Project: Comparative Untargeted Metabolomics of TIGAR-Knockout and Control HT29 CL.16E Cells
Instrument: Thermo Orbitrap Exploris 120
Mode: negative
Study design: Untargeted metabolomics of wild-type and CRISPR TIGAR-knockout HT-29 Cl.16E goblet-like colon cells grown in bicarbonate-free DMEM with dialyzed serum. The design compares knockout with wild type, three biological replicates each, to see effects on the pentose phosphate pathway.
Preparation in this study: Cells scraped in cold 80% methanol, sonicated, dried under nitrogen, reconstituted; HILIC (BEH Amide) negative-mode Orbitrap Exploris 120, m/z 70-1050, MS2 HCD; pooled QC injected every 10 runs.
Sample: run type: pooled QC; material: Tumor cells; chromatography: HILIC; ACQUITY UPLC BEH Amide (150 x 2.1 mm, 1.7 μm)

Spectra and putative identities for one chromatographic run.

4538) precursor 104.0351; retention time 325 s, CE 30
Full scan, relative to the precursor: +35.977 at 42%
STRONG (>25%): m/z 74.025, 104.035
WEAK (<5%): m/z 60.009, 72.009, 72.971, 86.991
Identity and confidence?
C3H6NO3-; most likely C3H7NO3 as [M-H]-. No structure assigned. Confidence 0.97.
Peaks:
- 74.025 C2H4NO2-
- 104.035 C3H6NO3- (precursor)
Structure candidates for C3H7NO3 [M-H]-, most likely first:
- 21% SERINE, NC(CO)C(=O)O
- 79% not listed

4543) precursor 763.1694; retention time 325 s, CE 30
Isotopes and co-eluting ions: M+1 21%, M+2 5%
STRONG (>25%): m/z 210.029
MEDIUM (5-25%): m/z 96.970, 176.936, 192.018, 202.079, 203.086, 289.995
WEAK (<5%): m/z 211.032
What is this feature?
Unassigned.

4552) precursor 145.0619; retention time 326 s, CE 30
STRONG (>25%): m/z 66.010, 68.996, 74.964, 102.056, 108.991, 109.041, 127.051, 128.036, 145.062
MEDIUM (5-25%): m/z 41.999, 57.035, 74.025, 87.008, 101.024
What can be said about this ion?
C5H9N2O3-; most likely C5H10N2O3 as [M-H]-. No structure assigned. Confidence 0.95.
Peaks:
- 41.999 CNO-
- 57.035 C3H5O-
- 74.025 C2H4NO2-
- 87.008 C3H3O3-
- 101.024 C4H5O3-
- 102.056 C4H8NO2-
- 109.041 C5H5N2O-
- 127.051 C5H7N2O2-
- 128.036 C5H6NO3-
- 145.062 C5H9N2O3- (precursor)
Structure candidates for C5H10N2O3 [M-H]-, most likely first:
- 34% Glutamine, NC(=O)CCC(N)C(=O)O
- 6% Ala-gly, CC(N)C(=O)NCC(=O)O
- 60% not listed

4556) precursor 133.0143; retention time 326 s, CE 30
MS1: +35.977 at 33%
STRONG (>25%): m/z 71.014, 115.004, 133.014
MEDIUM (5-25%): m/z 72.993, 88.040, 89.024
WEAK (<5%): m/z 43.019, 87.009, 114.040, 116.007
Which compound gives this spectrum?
[M-H]- of Malic acid (C4H6O5); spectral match. C(C(=O)O)C(O)C(=O)O.
Peaks:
- 43.019 C2H3O-
- 71.014 C3H3O2-
- 72.993 C2HO3-
- 87.009 C3H3O3-
- 89.024 C3H5O3-
- 115.004 C4H3O4-
- 133.014 C4H5O5- (precursor)

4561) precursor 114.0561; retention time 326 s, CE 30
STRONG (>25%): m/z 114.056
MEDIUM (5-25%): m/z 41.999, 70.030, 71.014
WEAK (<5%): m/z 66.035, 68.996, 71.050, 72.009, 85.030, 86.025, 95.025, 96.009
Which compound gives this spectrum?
Composition C5H8NO2-; not identified further. Confidence 1.00.
Peaks:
- 41.999 CNO-
- 66.035 C4H4N-
- 70.030 C3H4NO-
- 71.014 C3H3O2-
- 71.050 C4H7O-
- 72.009 C2H2NO2-
- 85.030 C4H5O2-
- 86.025 C3H4NO2-
- 114.056 C5H8NO2- (precursor)

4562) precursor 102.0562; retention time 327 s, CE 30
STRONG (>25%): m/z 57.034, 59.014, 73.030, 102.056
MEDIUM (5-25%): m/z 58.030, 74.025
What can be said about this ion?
C4H8NO2-; most likely C4H9NO2 as [M-H]-. No structure assigned. Confidence 0.91.
Peaks:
- 57.034 C3H5O-
- 58.030 C2H4NO-
- 59.014 C2H3O2-
- 73.030 C3H5O2-
- 74.025 C2H4NO2-
- 102.056 C4H8NO2- (precursor)

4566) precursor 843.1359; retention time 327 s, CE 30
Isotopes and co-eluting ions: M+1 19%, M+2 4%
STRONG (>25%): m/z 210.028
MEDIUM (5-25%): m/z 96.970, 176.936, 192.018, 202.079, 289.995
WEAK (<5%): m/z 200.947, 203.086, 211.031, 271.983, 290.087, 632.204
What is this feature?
Unknown.

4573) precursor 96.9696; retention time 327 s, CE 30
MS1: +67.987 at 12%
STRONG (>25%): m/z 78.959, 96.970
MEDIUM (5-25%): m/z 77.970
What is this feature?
Composition H2O4P-; not identified further. May be an in-source fragment. Confidence 0.98.
Peaks:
- 78.959 O3P-
- 96.970 H2O4P- (precursor)

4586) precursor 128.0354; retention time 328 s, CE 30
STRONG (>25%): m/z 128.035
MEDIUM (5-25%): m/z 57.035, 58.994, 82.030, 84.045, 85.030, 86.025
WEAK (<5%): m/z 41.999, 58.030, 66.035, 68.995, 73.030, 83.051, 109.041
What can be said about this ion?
Composition C5H6NO3-; not identified further. Confidence 0.99.
Peaks:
- 41.999 CNO-
- 57.035 C3H5O-
- 58.030 C2H4NO-
- 66.035 C4H4N-
- 73.030 C3H5O2-
- 82.030 C4H4NO-
- 84.045 C4H6NO-
- 85.030 C4H5O2-
- 86.025 C3H4NO2-
- 128.035 C5H6NO3- (precursor)

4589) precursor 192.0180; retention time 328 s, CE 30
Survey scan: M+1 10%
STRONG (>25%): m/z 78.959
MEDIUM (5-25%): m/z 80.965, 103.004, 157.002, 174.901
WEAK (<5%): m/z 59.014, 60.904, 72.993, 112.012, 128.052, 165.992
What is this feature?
C4H7N3O4P-; most likely C4H8N3O4P as [M-H]-. No structure assigned. Confidence 0.94.
Peaks:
- 78.959 O3P-
Structure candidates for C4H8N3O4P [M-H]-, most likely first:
- 21% Phosphocreatinine, CN1CC(=O)NC1=NP(=O)(O)O
- 79% not listed

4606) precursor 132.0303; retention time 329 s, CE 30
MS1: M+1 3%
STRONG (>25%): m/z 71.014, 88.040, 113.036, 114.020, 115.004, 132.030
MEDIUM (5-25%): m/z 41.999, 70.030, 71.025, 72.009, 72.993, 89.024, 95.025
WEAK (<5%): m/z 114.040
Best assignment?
Composition C4H6NO4-; not identified further. Class: Carboxylic acids and derivatives. Confidence 1.00.
Peaks:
- 41.999 CNO-
- 70.030 C3H4NO-
- 71.014 C3H3O2-
- 72.009 C2H2NO2-
- 72.993 C2HO3-
- 88.040 C3H6NO2-
- 89.024 C3H5O3-
- 114.020 C4H4NO3-
- 115.004 C4H3O4-
- 132.030 C4H6NO4- (precursor)

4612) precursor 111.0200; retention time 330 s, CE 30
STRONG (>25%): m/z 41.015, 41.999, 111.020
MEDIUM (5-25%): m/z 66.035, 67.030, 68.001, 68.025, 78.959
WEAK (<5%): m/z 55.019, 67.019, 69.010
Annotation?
C4H3N2O2-; most likely C4H4N2O2 as [M-H]-. No structure assigned. Confidence 0.99.
Peaks:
- 41.999 CNO-
- 55.019 C3H3O-
- 67.030 C3H3N2-
- 68.001 C2N2O-•
- 69.010 C2HN2O-
- 111.020 C4H3N2O2- (precursor)
Structure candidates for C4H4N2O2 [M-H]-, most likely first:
- 23% Uracil, O=c1cc[nH]c(=O)[nH]1
- 8% 5-methylimidazole-2,4-dione, CC1=NC(=O)NC1=O
- 69% not listed

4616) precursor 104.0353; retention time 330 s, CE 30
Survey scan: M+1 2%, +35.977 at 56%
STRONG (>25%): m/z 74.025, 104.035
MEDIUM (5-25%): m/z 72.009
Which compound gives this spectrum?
C3H6NO3-; most likely C3H7NO3 as [M-H]-. No structure assigned. Confidence 0.98.
Peaks:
- 72.009 C2H2NO2-
- 74.025 C2H4NO2-
- 104.035 C3H6NO3- (precursor)
Structure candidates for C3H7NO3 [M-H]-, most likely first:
- 43% SERINE, NC(CO)C(=O)O
- 6% 2,3-dihydroxypropanamide, NC(=O)C(O)CO
- 51% not listed

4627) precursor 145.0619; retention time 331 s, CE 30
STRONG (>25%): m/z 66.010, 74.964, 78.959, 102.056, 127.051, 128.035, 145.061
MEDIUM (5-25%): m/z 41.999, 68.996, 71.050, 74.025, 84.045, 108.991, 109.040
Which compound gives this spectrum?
C5H9N2O3-; most likely C5H10N2O3 as [M-H]-. No structure assigned. Class: Carboxylic acids and derivatives. Confidence 1.00.
Peaks:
- 41.999 CNO-
- 71.050 C4H7O-
- 74.025 C2H4NO2-
- 84.045 C4H6NO-
- 102.056 C4H8NO2-
- 109.040 C5H5N2O-
- 127.051 C5H7N2O2-
- 128.035 C5H6NO3-
- 145.061 C5H9N2O3- (precursor)
Structure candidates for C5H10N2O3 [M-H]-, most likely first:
- 43% Glutamine, NC(=O)CCC(N)C(=O)O
- 57% not listed

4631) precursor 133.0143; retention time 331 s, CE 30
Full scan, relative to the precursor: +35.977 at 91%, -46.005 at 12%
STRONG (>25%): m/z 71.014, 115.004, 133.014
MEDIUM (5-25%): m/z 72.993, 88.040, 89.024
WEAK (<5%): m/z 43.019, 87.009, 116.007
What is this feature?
[M-H]- of Malic acid (C4H6O5); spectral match. O=C(O)CC(O)C(=O)O.
Peaks:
- 43.019 C2H3O-
- 71.014 C3H3O2-
- 72.993 C2HO3-
- 87.009 C3H3O3-
- 89.024 C3H5O3-
- 115.004 C4H3O4-
- 133.014 C4H5O5- (precursor)

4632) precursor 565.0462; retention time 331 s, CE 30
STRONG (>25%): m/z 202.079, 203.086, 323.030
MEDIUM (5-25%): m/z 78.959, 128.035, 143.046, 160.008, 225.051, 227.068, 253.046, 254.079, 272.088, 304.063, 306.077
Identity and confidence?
C15H23N2O17P2-; most likely C15H24N2O17P2 as [M-H]-. No structure assigned. Confidence 1.00.
Peaks:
- 78.959 O3P-
- 128.035 C5H6NO3-
- 143.046 C5H7N2O3-
- 253.046 C10H9N2O6-
- 254.079 C8H17NO6P-
- 306.077 C14H15N2O4P-•
- 323.030 C7H17O10P2-
Structure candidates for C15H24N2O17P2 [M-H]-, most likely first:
- 10% Uridine diphosphate glucose, O=c1nc(O)ccn1C1OC(COP(=O)(O)OP(=O)(O)OC2OC(CO)C(O)C(O)C2O)C(O)C1O
- 4% O=CC(O)C(O)C(O)C(CO)OP(=O)(OCC1OC(n2ccc(=O)[nH]c2=O)C(O)C1O)OP(=O)(O)O
- 4% O=c1ccn(C2OC(COP(=O)(O)OP(=O)(O)OC3OC(C(O)CO)C(O)C3O)C(O)C2O)c(=O)[nH]1
- 82% not listed

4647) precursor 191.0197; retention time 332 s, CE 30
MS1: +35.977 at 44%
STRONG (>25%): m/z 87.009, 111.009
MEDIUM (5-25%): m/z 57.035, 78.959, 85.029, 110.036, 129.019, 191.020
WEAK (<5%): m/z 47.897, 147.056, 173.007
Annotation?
C6H8O7, seen as [M-H]-. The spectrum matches Citric acid, O=C(O)CC(O)(CC(=O)O)C(=O)O (MSI level 2). Belongs to Carboxylic acids and derivatives.
Peaks:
- 57.035 C3H5O-
- 85.029 C4H5O2-
- 87.009 C3H3O3-
- 111.009 C5H3O3-
- 129.019 C5H5O4-
- 191.020 C6H7O7- (precursor)

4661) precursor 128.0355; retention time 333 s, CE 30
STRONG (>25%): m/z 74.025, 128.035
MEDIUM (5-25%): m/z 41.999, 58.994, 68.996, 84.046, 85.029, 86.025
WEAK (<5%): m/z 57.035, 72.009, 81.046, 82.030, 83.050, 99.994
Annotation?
Composition C5H6NO3-; not identified further. Confidence 0.97.
Peaks:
- 41.999 CNO-
- 57.035 C3H5O-
- 72.009 C2H2NO2-
- 74.025 C2H4NO2-
- 82.030 C4H4NO-
- 84.046 C4H6NO-
- 85.029 C4H5O2-
- 86.025 C3H4NO2-
- 128.035 C5H6NO3- (precursor)

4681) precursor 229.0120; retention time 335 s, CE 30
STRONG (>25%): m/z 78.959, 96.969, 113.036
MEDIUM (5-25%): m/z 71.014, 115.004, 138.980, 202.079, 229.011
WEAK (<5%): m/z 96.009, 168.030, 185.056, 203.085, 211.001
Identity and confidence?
Composition C5H10O8P-; not identified further. Confidence 1.00.
Peaks:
- 71.014 C3H3O2-
- 78.959 O3P-
- 96.969 H2O4P-
- 115.004 C4H3O4-
- 138.980 C2H4O5P-
- 211.001 C5H8O7P-
- 229.011 C5H10O8P- (precursor)

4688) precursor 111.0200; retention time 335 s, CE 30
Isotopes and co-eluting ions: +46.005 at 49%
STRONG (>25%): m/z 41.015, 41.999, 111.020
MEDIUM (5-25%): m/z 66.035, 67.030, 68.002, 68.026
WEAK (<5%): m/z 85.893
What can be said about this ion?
Composition C4H3N2O2-; not identified further. Confidence 1.00.
Peaks:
- 41.999 CNO-
- 67.030 C3H3N2-
- 68.002 C2N2O-•
- 111.020 C4H3N2O2- (precursor)

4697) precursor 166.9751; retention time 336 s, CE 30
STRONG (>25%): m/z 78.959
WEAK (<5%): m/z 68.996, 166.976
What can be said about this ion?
C3H4O6P-; most likely C3H5O6P as [M-H]-. No structure assigned. Confidence 0.96.
Peaks:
- 78.959 O3P-
- 166.976 C3H4O6P- (precursor)
Structure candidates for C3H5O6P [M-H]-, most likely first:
- 16% Phosphoenolpyruvate, C=C(OP(=O)(O)O)C(=O)O
- 4% Phosphonopyruvate, O=C(O)C(=O)CP(=O)(O)O
- 3% phosphono 2-hydroxyprop-2-enoate, C=C(O)C(=O)OP(=O)(O)O
- 3% 3-phosphonooxyprop-2-enoic acid, O=C(O)C=COP(=O)(O)O
- 74% not listed

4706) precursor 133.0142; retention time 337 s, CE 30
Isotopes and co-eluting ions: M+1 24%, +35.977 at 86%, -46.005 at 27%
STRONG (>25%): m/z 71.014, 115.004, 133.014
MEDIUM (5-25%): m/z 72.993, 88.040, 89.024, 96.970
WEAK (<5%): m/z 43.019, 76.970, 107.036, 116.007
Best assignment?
[M-H]- of Malic acid (C4H6O5); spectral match. O=C(O)CC(O)C(=O)O Isomers are not excluded. Compound class: Organic acids and derivatives / Hydroxy acids and derivatives.
Peaks:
- 43.019 C2H3O-
- 71.014 C3H3O2-
- 72.993 C2HO3-
- 89.024 C3H5O3-
- 115.004 C4H3O4-
- 133.014 C4H5O5- (precursor)

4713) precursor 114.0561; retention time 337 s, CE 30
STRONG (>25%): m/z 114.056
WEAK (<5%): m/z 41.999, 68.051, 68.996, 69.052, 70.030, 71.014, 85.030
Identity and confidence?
Composition C5H8NO2-; not identified further. Class: Carboxylic acids and derivatives. Confidence 1.00.
Peaks:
- 41.999 CNO-
- 68.051 C4H6N-
- 70.030 C3H4NO-
- 71.014 C3H3O2-
- 85.030 C4H5O2-
- 114.056 C5H8NO2- (precursor)

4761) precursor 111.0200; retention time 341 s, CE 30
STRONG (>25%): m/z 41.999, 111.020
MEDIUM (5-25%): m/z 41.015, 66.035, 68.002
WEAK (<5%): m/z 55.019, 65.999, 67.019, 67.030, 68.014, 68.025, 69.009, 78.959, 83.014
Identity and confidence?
Composition C4H3N2O2-; not identified further. Confidence 1.00.
Peaks:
- 41.999 CNO-
- 55.019 C3H3O-
- 67.030 C3H3N2-
- 68.002 C2N2O-•
- 68.014 C3H2NO-
- 69.009 C2HN2O-
- 111.020 C4H3N2O2- (precursor)

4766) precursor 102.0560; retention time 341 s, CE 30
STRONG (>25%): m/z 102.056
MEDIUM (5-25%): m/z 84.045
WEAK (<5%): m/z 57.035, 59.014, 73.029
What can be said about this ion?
C4H8NO2-; most likely C4H9NO2 as [M-H]-. No structure assigned. Confidence 0.97.
Peaks:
- 57.035 C3H5O-
- 59.014 C2H3O2-
- 73.029 C3H5O2-
- 84.045 C4H6NO-
- 102.056 C4H8NO2- (precursor)
Structure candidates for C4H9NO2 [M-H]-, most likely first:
- 14% gamma-Aminobutyric acid, NCCCC(=O)O
- 86% not listed

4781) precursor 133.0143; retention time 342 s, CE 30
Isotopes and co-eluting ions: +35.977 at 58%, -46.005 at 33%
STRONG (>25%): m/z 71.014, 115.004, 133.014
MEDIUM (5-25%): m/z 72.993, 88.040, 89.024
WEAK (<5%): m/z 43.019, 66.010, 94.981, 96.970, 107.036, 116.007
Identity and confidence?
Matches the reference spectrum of Malic acid. Formula C4H6O5, ion [M-H]-, structure O=C(O)CC(O)C(=O)O. Class: Organic acids and derivatives > Hydroxy acids and derivatives.
Peaks:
- 43.019 C2H3O-
- 71.014 C3H3O2-
- 72.993 C2HO3-
- 89.024 C3H5O3-
- 115.004 C4H3O4-
- 133.014 C4H5O5- (precursor)

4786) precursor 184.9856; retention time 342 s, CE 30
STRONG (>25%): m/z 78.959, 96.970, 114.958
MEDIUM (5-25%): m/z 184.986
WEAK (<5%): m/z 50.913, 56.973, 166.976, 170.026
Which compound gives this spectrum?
Composition C3H6O7P-; not identified further. Confidence 0.98.
Peaks:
- 78.959 O3P-
- 96.970 H2O4P-
- 184.986 C3H6O7P- (precursor)

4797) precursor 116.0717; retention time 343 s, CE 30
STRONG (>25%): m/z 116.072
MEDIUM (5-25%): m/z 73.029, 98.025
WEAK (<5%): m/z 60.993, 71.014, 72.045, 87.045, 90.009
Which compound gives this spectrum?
C5H10NO2-; most likely C5H11NO2 as [M-H]-. No structure assigned. Confidence 0.92.
Peaks:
- 71.014 C3H3O2-
- 72.045 C3H6NO-
- 73.029 C3H5O2-
- 87.045 C4H7O2-
- 116.072 C5H10NO2- (precursor)

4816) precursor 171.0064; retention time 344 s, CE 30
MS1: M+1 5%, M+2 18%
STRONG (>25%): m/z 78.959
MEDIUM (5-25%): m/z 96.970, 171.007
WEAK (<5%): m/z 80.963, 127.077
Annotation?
Composition C3H8O6P-; not identified further. May be an in-source fragment. Confidence 1.00.
Peaks:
- 78.959 O3P-
- 96.970 H2O4P-
- 171.007 C3H8O6P- (precursor)

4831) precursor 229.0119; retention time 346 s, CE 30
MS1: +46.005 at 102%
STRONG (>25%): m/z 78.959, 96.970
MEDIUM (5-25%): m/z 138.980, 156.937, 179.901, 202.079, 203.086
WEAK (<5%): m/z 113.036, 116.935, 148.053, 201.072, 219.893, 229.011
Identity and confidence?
Composition C5H10O8P-; not identified further. Class: Organooxygen compounds. Confidence 1.00.
Peaks:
- 78.959 O3P-
- 96.970 H2O4P-
- 138.980 C2H4O5P-
- 229.011 C5H10O8P- (precursor)

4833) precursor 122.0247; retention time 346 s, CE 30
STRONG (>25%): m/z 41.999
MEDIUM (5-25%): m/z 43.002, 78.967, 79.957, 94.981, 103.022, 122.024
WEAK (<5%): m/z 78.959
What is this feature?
C6H4NO2-; most likely C6H5NO2 as [M-H]-. No structure assigned. Confidence 0.99.
Peaks:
- 41.999 CNO-
- 122.024 C6H4NO2- (precursor)
Structure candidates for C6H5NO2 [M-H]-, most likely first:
- 15% nicotinic acid, O=C(O)c1cccnc1
- 12% Isonicotinic acid, O=C(O)c1ccncc1
- 5% Picolinic acid, O=C(O)c1ccccn1
- 68% not listed

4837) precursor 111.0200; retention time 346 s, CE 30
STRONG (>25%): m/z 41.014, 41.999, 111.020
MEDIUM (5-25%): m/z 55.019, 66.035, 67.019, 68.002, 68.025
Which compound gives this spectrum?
C4H3N2O2-; most likely C4H4N2O2 as [M-H]-. No structure assigned. Confidence 0.98.
Peaks:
- 41.999 CNO-
- 55.019 C3H3O-
- 68.002 C2N2O-•
- 111.020 C4H3N2O2- (precursor)
Structure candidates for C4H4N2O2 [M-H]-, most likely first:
- 23% Uracil, O=c1cc[nH]c(=O)[nH]1
- 8% 5-methylimidazole-2,4-dione, CC1=NC(=O)NC1=O
- 69% not listed

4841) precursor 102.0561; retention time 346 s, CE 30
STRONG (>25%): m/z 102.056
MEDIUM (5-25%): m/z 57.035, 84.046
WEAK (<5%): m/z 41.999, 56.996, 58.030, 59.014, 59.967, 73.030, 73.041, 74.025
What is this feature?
Composition C4H8NO2-; not identified further. Confidence 1.00.
Peaks:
- 41.999 CNO-
- 57.035 C3H5O-
- 58.030 C2H4NO-
- 59.014 C2H3O2-
- 73.030 C3H5O2-
- 74.025 C2H4NO2-
- 84.046 C4H6NO-
- 102.056 C4H8NO2- (precursor)
